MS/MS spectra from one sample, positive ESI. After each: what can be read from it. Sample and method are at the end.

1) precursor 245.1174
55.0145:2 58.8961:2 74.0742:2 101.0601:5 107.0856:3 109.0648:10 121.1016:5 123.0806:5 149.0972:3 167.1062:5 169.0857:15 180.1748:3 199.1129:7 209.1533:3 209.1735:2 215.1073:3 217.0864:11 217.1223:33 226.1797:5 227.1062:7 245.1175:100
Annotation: Composition C15H17O3+; not identified further. Estimated probability 1.00. It comes off at 336 s.
Peak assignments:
  101.0601: C5H9O2+ (C10H8O lost)
  107.0856: C8H11+ (C7H6O3 lost)
  109.0648: C7H9O+ (C8H8O2 lost)
  121.1016: C9H13+ (C6H4O3 lost)
  149.0972: C10H13O+ (C5H4O2 lost)
  169.0857: C9H13O3+ (C6H4 lost)
  199.1129: C14H15O+ (CH2O2 lost)
  215.1073: C14H15O2+ (CH2O lost)
  217.0864: C13H13O3+ (C2H4 lost)
  217.1223: C14H17O2+ (CO lost)
  227.1062: C15H15O2+ (H2O lost)
  245.1175: C15H17O3+ (precursor)

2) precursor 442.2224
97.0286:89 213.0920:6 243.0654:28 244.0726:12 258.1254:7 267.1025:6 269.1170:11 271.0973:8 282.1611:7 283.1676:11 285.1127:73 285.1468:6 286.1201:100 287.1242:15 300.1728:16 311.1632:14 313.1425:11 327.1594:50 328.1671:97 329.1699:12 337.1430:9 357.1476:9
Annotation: C25H32NO6+; most likely C25H28O6 as [M+NH4]+. No structure assigned. Estimated probability 0.90. It comes off at 348 s.
Peak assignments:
  97.0286: C5H5O2+
  213.0920: C14H13O2+
  243.0654: C14H11O4+ (C11H21NO2 lost)
  244.0726: C14H12O4+•
  267.1025: C17H15O3+ (C8H17NO3 lost)
  269.1170: C17H17O3+ (C8H15NO3 lost)
  271.0973: C16H15O4+ (C9H17NO2 lost)
  285.1127: C17H17O4+ (C8H15NO2 lost)
  286.1201: C17H18O4+•
  300.1728: C19H24O3+•
  327.1594: C20H23O4+ (C5H9NO2 lost)
  328.1671: C20H24O4+•
  337.1430: C21H21O4+ (C4H11NO2 lost)

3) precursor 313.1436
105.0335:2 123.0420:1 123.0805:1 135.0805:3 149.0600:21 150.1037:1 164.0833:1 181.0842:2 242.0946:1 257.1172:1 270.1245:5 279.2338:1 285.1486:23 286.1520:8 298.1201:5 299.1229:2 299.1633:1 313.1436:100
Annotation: Composition C19H21O4+; not identified further. Estimated probability 0.97. It comes off at 380 s.
Candidates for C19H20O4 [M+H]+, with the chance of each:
  CC1=C(C)C(=O)C(CC2=C(C)C(=O)C(C)=C(C)C2=O)=C(C)C1=O (0.17)
  not listed (0.83)
Peak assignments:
  105.0335: C7H5O+
  135.0805: C9H11O+ (C10H10O3 lost)
  149.0600: C9H9O2+ (C10H12O2 lost)
  257.1172: C16H17O3+ (C3H4O lost)
  285.1486: C18H21O3+ (CO lost)
  298.1201: C18H18O4+•
  313.1436: C19H21O4+ (precursor)

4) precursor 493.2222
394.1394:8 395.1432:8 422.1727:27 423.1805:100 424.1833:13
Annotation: Unassigned. It comes off at 388 s.

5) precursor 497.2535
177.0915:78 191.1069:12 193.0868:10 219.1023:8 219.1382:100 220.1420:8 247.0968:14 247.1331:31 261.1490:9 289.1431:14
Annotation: Best ion formula, uncertain: C29H37O7+. Another ion of the same compound would help confirm this. Estimated probability 0.56. It comes off at 409 s.
Peak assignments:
  177.0915: C11H13O2+
  191.1069: C12H15O2+
  193.0868: C11H13O3+
  219.1023: C13H15O3+
  219.1382: C14H19O2+
  247.0968: C14H15O4+
  247.1331: C15H19O3+
  261.1490: C16H21O3+
  289.1431: C17H21O4+

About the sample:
Organism or sample type: Homo sapiens
Acquired on: Q Exactive
Material: tooth crown (enamel and dentin)
Treatment: peroxymonosulfate bleaching
Method: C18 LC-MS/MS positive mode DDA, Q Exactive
Dataset: phase 3 300 human teeth samples
Accession: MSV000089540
